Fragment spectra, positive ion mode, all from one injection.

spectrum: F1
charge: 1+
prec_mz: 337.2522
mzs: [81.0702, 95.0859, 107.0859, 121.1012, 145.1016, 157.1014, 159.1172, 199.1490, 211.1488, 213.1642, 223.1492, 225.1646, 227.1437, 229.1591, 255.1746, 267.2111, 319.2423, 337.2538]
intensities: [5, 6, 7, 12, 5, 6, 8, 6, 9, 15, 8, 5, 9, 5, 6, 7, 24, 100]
annotation: ["C6H9+", "C7H11+", "C8H11+", "C9H13+", "C11H13+", "C12H13+", "C12H15+", "C15H19+", "C16H19+", "C16H21+", "C17H19+", "C17H21+", "C16H19O+", "C16H21O+", "C18H23O+ loss of C6H10", "C20H27+ loss of C4H6O", "C24H31+ loss of H2O", "C24H33O+ (precursor)"]
ID: The ion is C24H33O+. Retention time: 5.8 min.

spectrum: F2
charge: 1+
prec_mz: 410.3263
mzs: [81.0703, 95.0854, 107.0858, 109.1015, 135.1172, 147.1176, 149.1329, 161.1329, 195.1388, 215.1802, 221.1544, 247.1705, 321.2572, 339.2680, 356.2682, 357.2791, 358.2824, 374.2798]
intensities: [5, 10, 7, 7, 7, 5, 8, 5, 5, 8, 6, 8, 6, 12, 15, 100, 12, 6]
annotation: ["C6H9+", "C7H11+", "C8H11+", "C8H13+", "C10H15+", "C11H15+", "C11H17+", "C12H17+", "C12H19O2+", "C16H23+", "C14H21O2+", null, "C24H33+ loss of H11NO4", "C24H35O+ loss of H9NO3", null, "C24H37O2+ loss of 2 H2O + NH3", null, null]
ID: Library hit: Deoxycholic acid; C24H40O4; [M+NH4]+; CC(CCC(=O)O)C1CCC2C3CCC4CC(O)CCC4(C)C3CC(O)C12C. The spectrum does not separate it from ChenoDeoxyCholic acid (CC(CCC(=O)O)C1CCC2C3C(O)CC4CC(O)CCC4(C)C3CCC12C). Class: Lipids and lipid-like molecules > Steroids and steroid derivatives. Retention time: 5.8 min.

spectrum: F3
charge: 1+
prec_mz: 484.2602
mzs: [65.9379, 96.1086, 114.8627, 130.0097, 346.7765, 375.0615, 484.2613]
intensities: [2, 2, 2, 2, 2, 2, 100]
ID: Unassigned. Retention time: 5.8 min.

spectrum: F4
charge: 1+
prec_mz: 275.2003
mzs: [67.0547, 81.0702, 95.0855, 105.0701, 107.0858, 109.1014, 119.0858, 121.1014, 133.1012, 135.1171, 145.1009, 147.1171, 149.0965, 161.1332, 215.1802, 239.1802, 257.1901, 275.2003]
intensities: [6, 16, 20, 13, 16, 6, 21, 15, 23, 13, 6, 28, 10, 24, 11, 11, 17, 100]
annotation: ["C5H7+", "C6H9+", "C7H11+", "C8H9+", "C8H11+", "C8H13+", "C9H11+", "C9H13+", "C10H13+", "C10H15+", "C11H13+", "C11H15+", "C10H13O+", "C12H17+", "C16H23+ loss of C2H4O2", "C18H23+ loss of 2 H2O", "C18H25O+ loss of H2O", "C18H27O2+ (precursor)"]
ID: The ion is C18H27O2+. Retention time: 5.7 min.

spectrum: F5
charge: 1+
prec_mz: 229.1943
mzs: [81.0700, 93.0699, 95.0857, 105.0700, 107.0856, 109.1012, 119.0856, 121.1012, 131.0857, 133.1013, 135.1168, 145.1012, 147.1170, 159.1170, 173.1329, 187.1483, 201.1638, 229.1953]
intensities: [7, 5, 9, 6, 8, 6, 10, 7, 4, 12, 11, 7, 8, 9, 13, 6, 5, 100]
annotation: ["C6H9+", "C7H9+", "C7H11+", "C8H9+", "C8H11+", "C8H13+", "C9H11+", "C9H13+", "C10H11+ loss of C7H14", "C10H13+ loss of C7H12", "C10H15+ loss of C7H10", "C11H13+ loss of C6H12", "C11H15+ loss of C6H10", "C12H15+ loss of C5H10", "C13H17+ loss of C4H8", "C14H19+ loss of C3H6", "C15H21+ loss of C2H4", "C17H25+ (precursor)"]
ID: The ion is C17H25+. Retention time: 5.7 min.

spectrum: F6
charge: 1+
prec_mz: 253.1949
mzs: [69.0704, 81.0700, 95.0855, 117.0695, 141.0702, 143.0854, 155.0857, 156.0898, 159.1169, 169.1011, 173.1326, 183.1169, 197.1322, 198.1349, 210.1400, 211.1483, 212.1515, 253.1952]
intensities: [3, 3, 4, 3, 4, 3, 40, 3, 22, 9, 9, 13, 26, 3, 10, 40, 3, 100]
annotation: ["C5H9+", "C6H9+", "C7H11+", "C9H9+", "C11H9+", "C11H11+", "C12H11+ loss of C7H14", null, "C12H15+ loss of C7H10", "C13H13+ loss of C6H12", "C13H17+ loss of C6H8", "C14H15+ loss of C5H10", "C15H17+ loss of C4H8", null, "C16H18+•", "C16H19+ loss of C3H6", null, "C19H25+ (precursor)"]
ID: The ion is C19H25+. Retention time: 5.9 min.

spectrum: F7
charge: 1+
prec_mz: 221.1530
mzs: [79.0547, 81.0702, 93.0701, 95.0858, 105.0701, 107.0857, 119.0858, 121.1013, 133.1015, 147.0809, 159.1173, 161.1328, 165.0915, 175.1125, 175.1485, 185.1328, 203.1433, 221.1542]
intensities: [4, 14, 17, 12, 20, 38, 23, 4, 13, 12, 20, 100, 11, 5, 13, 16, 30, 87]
annotation: ["C6H7+", "C6H9+", "C7H9+", "C7H11+", "C8H9+", "C8H11+", "C9H11+", "C9H13+", "C10H13+ loss of C4H8O2", "C10H11O+ loss of C4H10O", "C12H15+ loss of C2H6O2", "C12H17+ loss of C2H4O2", "C10H13O2+ loss of C4H8", "C12H15O+ loss of C2H6O", "C13H19+ loss of CH2O2", "C14H17+ loss of 2 H2O", "C14H19O+ loss of H2O", "C14H21O2+ (precursor)"]
ID: Likely formula C14H20O2 ([M+H]+, ion C14H21O2+). Retention time: 5.7 min.

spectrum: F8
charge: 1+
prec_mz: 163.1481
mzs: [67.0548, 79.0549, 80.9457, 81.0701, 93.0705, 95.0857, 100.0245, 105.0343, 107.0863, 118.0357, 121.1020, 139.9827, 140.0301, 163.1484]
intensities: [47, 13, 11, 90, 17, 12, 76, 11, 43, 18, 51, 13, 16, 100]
annotation: ["C5H7+ loss of C7H12", "C6H7+ loss of C6H12", null, "C6H9+ loss of C6H10", "C7H9+ loss of C5H10", "C7H11+ loss of C5H8", null, null, "C8H11+ loss of C4H8", null, "C9H13+ loss of C3H6", null, null, "C12H19+ (precursor)"]
ID: The ion is C12H19+. Retention time: 5.6 min.

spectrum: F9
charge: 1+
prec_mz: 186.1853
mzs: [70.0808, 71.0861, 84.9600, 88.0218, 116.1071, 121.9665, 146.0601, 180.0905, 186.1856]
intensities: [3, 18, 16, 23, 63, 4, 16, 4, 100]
annotation: [null, "C5H11+", null, null, "C6H14NO+ loss of C5H10", null, null, null, "C11H24NO+ (precursor)"]
ID: Likely formula C11H23NO ([M+H]+, ion C11H24NO+). Retention time: 5.6 min.
Structure candidates for C11H23NO [M+H]+, most likely first: CCC(C)CNC(=O)C(C)C(C)C (in silico) 12%; N-[(2S)-2-methylbutyl]hexanamide, CCCCCC(=O)NCC(C)CC 8%; 3-methyl-N-(2-methylbutyl)pentanamide, CCC(C)CNC(=O)CC(C)CC 8%; N-pentylhexanamide, CCCCCNC(=O)CCCCC 7%; something else 65%

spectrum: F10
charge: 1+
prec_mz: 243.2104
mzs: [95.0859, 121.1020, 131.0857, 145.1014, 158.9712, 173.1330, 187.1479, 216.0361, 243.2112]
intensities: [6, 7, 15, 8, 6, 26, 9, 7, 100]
annotation: ["C7H11+", "C9H13+", "C10H11+", "C11H13+ loss of C7H14", null, "C13H17+ loss of C5H10", "C14H19+ loss of C4H8", null, "C18H27+ (precursor)"]
ID: The ion is C18H27+. Retention time: 5.6 min.
Structure candidates for C18H26 [M+H]+, most likely first: octadeca-8,10-dien-6,12-diyne, CCCCCC#CC=CC=CC#CCCCCC 10%; something else 90%

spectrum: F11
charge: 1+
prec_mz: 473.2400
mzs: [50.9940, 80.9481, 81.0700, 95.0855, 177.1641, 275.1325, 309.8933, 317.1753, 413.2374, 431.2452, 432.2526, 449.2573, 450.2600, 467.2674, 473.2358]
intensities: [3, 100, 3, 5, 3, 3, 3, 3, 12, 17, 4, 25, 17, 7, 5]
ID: Unknown. Retention time: 5.8 min.

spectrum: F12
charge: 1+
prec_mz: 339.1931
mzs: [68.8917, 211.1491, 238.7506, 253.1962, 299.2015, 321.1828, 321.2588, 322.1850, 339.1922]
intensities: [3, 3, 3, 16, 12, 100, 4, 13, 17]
annotation: [null, null, null, "C19H25+ loss of CH3NaO3", "C20H27O2+ loss of HNaO", "C20H26NaO2+ loss of H2O", null, null, "C20H28NaO3+ (precursor)"]
ID: Likely formula C20H28O3 ([M+Na]+, ion C20H28NaO3+). Retention time: 5.9 min.
Structure candidates for C20H28O3 [M+Na]+, most likely first: CC(C)(O)c1ccc2c(c1)CCC1C(C)(C(=O)O)CCCC21C 47%; CC(C)c1ccc2c(c1)C(O)CC1C(C)(C(=O)O)CCCC21C 10%; something else 43%

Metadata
Source: Rattus norvegicus
MS platform: Q Exactive
Preparation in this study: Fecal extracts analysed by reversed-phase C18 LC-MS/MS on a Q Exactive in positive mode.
Sample: material: feces; treatment: prebiotic diet
Project: ONR Primary - Rat - fecal
Keywords: ONR, Stool, metabolomics, sleep, GNPS
